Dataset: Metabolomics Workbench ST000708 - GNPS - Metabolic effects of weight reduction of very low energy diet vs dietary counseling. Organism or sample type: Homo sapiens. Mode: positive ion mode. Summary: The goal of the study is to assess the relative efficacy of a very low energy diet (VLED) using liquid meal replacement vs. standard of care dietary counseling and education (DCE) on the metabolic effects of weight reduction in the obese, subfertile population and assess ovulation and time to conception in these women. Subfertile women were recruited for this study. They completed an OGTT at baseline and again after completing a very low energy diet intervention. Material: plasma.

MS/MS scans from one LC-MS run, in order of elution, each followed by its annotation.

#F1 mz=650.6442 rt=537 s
mz 252.2685 height 34, mz 264.2679 height 395 annotation C18H34N+, mz 282.2789 height 59 annotation C18H36NO+, mz 602.6238 height 24, mz 614.6235 height 102 annotation C42H80NO+ loss of 2 H2O, mz 632.6325 height 999 annotation C42H82NO2+ loss of H2O, mz 650.6436 height 237 annotation C42H84NO3+ (precursor)
Identity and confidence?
Lipid: Cer 18:1;O2/24:0 (C42H83NO3, [M+H]+). Double-bond positions are not determined.

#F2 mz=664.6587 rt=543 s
mz 264.2678 height 90 annotation C18H34N+, mz 266.2826 height 24, mz 278.2834 height 317 annotation C19H36N+, mz 296.2966 height 42 annotation C19H38NO+, mz 616.6400 height 24, mz 628.6373 height 113 annotation C43H82NO+ loss of 2 H2O, mz 646.6505 height 999 annotation C43H84NO2+ loss of H2O, mz 664.6566 height 308 annotation C43H86NO3+ (precursor)
What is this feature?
Likely formula C43H85NO3 ([M+H]+, ion C43H86NO3+). Likely class: Sphingolipids. Confidence 0.99.

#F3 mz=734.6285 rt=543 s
mz 184.0730 height 34, mz 435.3429 height 78, mz 437.3651 height 112 annotation C27H49O4+, mz 439.3782 height 97 annotation C27H51O4+, mz 461.3622 height 115 annotation C29H49O4+, mz 573.4906 height 51 annotation C37H65O4+, mz 575.5009 height 157 annotation C37H67O4+, mz 601.5197 height 56 annotation C39H69O4+, mz 717.6026 height 43 annotation C45H81O6+ loss of NH3, mz 734.6271 height 999 annotation C45H84NO6+ (precursor)
Best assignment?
Lipid: TG 42:3 (C45H80O6, [M+NH4]+).

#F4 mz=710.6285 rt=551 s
mz 411.3472 height 313 annotation C25H47O4+, mz 437.3625 height 236 annotation C27H49O4+, mz 439.3771 height 123 annotation C27H51O4+, mz 465.3938 height 269 annotation C29H53O4+, mz 467.4100 height 93 annotation C29H55O4+, mz 493.4261 height 214 annotation C31H57O4+, mz 521.4554 height 255 annotation C33H61O4+, mz 549.4882 height 160 annotation C35H65O4+, mz 577.5210 height 42 annotation C37H69O4+, mz 710.6309 height 999 annotation C43H84NO6+ (precursor)
What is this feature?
[M+NH4]+ of TG 40:1, C43H80O6 (rule-based lipid annotation). Only the total of carbons and double bonds is known.

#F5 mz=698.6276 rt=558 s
mz 411.3478 height 64 annotation C25H47O4+, mz 425.3638 height 227 annotation C26H49O4+, mz 439.3800 height 238 annotation C27H51O4+, mz 453.3955 height 222 annotation C28H53O4+, mz 481.4281 height 132 annotation C30H57O4+, mz 495.4482 height 54, mz 509.4559 height 222 annotation C32H61O4+, mz 523.4722 height 59 annotation C33H63O4+, mz 537.4883 height 80 annotation C34H65O4+, mz 698.6283 height 999 annotation C42H84NO6+ (precursor)
Annotation?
Lipid: TG 39:0 (C42H80O6, [M+NH4]+). Sum composition; the individual chains are not resolved.

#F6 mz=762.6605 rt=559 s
mz 463.3773 height 126 annotation C29H51O4+, mz 465.3943 height 275 annotation C29H53O4+, mz 467.4087 height 93 annotation C29H55O4+, mz 489.3946 height 103 annotation C31H53O4+, mz 491.4106 height 104 annotation C31H55O4+, mz 517.4240 height 93 annotation C33H57O4+, mz 573.4872 height 102 annotation C37H65O4+, mz 575.5022 height 87 annotation C37H67O4+, mz 601.5195 height 102 annotation C39H69O4+, mz 762.6603 height 999 annotation C47H88NO6+ (precursor)
Annotation?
triacylglycerol; TG 44:3; C47H84O6; [M+NH4]+.

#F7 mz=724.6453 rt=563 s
mz 425.3625 height 129 annotation C26H49O4+, mz 451.3797 height 162 annotation C28H51O4+, mz 465.3956 height 143 annotation C29H53O4+, mz 467.4143 height 69, mz 479.4086 height 83 annotation C30H55O4+, mz 535.4728 height 47 annotation C34H63O4+, mz 537.4876 height 76 annotation C34H65O4+, mz 563.5042 height 64 annotation C36H67O4+, mz 706.7107 height 55, mz 724.6445 height 999 annotation C44H86NO6+ (precursor)
What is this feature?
Lipid: TG 41:1 (C44H82O6, [M+NH4]+).

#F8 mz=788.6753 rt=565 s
mz 489.3947 height 112 annotation C31H53O4+, mz 491.4101 height 195 annotation C31H55O4+, mz 493.4251 height 180 annotation C31H57O4+, mz 517.4247 height 46 annotation C33H57O4+, mz 543.4403 height 40 annotation C35H59O4+, mz 571.4724 height 39 annotation C37H63O4+, mz 599.5042 height 136 annotation C39H67O4+, mz 601.5180 height 42 annotation C39H69O4+, mz 771.6502 height 114 annotation C49H87O6+ loss of NH3, mz 788.6761 height 999 annotation C49H90NO6+ (precursor)
What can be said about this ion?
Lipid: TG 46:4 (C49H86O6, [M+NH4]+).

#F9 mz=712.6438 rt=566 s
mz 211.2053 height 17, mz 439.3784 height 476 annotation C27H51O4+, mz 467.4099 height 761 annotation C29H55O4+, mz 495.4413 height 552 annotation C31H59O4+, mz 523.4722 height 299 annotation C33H63O4+, mz 551.5030 height 22, mz 712.6454 height 999 annotation C43H86NO6+ (precursor)
What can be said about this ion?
[M+NH4]+ of TG 40:0, C43H82O6 (rule-based lipid annotation).

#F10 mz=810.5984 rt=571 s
mz 88.1114 height 10 annotation C5H14N+, mz 184.0738 height 107 annotation C5H15NO4P+, mz 552.5156 height 8 annotation C38H66NO+, mz 577.5186 height 8 annotation C37H69O4+, mz 579.5283 height 10, mz 627.5360 height 16 annotation C41H71O4+, mz 751.5089 height 9, mz 751.5695 height 9 annotation C44H80O7P+ loss of C2H5NO, mz 792.7096 height 7, mz 810.5993 height 999 annotation C46H85NO8P+ (precursor)
Identity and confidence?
[M+H]+ of PC 38:4, C46H84NO8P (rule-based lipid annotation).

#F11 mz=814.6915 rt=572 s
mz 493.4241 height 87 annotation C31H57O4+, mz 517.4254 height 49 annotation C33H57O4+, mz 519.4407 height 66 annotation C33H59O4+, mz 521.4564 height 107 annotation C33H61O4+, mz 541.4274 height 33 annotation C35H57O4+, mz 543.4416 height 33 annotation C35H59O4+, mz 569.4568 height 38 annotation C37H61O4+, mz 597.4863 height 45 annotation C39H65O4+, mz 797.6608 height 107 annotation C51H89O6+ loss of NH3, mz 814.6917 height 999 annotation C51H92NO6+ (precursor)
What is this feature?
Level 3: TG 48:5 | C51H88O6 | [M+NH4]+. Only the total of carbons and double bonds is known.

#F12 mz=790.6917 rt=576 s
mz 491.4099 height 265 annotation C31H55O4+, mz 493.4258 height 600 annotation C31H57O4+, mz 519.4417 height 249 annotation C33H59O4+, mz 545.4579 height 237 annotation C35H61O4+, mz 547.4730 height 208 annotation C35H63O4+, mz 573.4885 height 246 annotation C37H65O4+, mz 575.5032 height 43 annotation C37H67O4+, mz 601.5201 height 251 annotation C39H69O4+, mz 773.6674 height 106 annotation C49H89O6+ loss of NH3, mz 790.6923 height 999 annotation C49H92NO6+ (precursor)
Best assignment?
triacylglycerol; TG 46:3; C49H88O6; [M+NH4]+.
